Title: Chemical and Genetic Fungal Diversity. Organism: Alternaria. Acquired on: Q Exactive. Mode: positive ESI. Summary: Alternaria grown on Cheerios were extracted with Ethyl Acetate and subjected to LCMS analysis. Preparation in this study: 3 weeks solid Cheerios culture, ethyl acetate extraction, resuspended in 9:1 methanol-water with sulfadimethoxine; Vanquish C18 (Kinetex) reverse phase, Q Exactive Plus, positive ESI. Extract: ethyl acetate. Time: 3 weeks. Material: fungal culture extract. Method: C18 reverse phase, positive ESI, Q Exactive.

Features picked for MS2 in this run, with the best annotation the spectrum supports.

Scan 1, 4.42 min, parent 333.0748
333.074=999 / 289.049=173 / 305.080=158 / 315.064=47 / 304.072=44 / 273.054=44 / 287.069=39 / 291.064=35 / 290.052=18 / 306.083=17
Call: Composition C20H13O5+; not identified further. (p = 0.99).
Peak assignments: 287.069 C19H11O3+ loss of CH2O2 | 291.064 C18H11O4+ loss of C2H2O | 304.072 C19H12O4+• | 305.080 C19H13O4+ loss of CO | 315.064 C20H11O4+ loss of H2O | 333.074 precursor
Chance of each structure for C20H12O5 [M+H]+: O=C1CCC(O)=c2c1c(O)cc1c3ccc(O)c4c3-c(ccc4=O)c21 22% | 1,4,9-trihydroxy-1,2-dihydroperylene-3,10-dione, O=c1ccc2c3c(c4ccc(O)c5c(=O)ccc2c45)C(O)CC(O)=c13 20% | Halenaquinone, CC12CCC(=O)c3coc(c31)C(=O)c1cc3c(cc12)C(=O)C=CC3=O 7% | something else 51%

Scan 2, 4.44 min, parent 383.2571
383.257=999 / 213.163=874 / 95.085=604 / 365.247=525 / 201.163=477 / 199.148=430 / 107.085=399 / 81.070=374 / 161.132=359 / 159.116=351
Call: Best ion formula, uncertain: C25H35O3+. (p = 0.81).
Peak assignments: 81.070 C6H9+ | 95.085 C7H11+ | 107.085 C8H11+ | 159.116 C12H15+ | 161.132 C12H17+ | 199.148 C15H19+ | 201.163 C15H21+ | 213.163 C16H21+ | 365.247 C25H33O2+ loss of H2O | 383.257 precursor

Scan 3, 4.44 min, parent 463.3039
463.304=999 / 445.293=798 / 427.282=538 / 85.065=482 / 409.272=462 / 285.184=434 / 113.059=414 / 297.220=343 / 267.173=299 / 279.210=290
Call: Composition C27H43O6+; not identified further. (p = 1.00).
Peak assignments: 85.065 C5H9O+ | 113.059 C6H9O2+ | 285.184 C19H25O2+ | 297.220 C21H29O+ | 409.272 C27H37O3+ loss of 3 H2O | 427.282 C27H39O4+ loss of 2 H2O | 445.293 C27H41O5+ loss of H2O | 463.304 precursor

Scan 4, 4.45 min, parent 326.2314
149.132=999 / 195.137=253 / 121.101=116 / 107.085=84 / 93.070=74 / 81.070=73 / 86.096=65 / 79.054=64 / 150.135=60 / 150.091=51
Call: Composition C18H32NO4+; not identified further. (p = 1.00).
Peak assignments: 79.054 C6H7+ | 81.070 C6H9+ | 86.096 C5H12N+ | 93.070 C7H9+ | 107.085 C8H11+ | 149.132 C11H17+ | 150.091 C9H12NO+ | 195.137 C12H19O2+

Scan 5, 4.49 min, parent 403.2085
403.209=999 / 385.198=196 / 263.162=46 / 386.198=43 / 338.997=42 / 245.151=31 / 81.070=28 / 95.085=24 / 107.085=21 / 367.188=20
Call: C21H32NaO6+; most likely C21H32O6 as [M+Na]+. No structure assigned. (p = 0.92).
Peak assignments: 81.070 C6H9+ | 95.085 C7H11+ | 107.085 C8H11+ | 245.151 C14H22NaO2+ | 263.162 C14H24NaO3+ | 385.198 C21H30NaO5+ loss of H2O | 403.209 precursor

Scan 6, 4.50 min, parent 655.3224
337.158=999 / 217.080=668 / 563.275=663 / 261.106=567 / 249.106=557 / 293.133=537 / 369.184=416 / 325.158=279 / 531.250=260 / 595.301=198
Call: No confident match or formula.

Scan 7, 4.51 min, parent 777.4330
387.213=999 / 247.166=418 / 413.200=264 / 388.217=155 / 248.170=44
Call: No confident match or formula.

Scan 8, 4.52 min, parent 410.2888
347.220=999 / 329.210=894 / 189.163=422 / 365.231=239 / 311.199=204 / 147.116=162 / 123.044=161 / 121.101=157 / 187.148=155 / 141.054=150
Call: C23H40NO5+; most likely C23H36O5 as [M+NH4]+. No structure assigned. (p = 0.96).
Peak assignments: 123.044 C7H7O2+ | 141.054 C7H9O3+ | 147.116 C11H15+ | 187.148 C14H19+ | 189.163 C14H21+ | 311.199 C21H27O2+ loss of C2H13NO3 | 329.210 C21H29O3+ loss of C2H11NO2 | 347.220 C21H31O4+ loss of C2H9NO | 365.231 C21H33O5+ loss of C2H7N
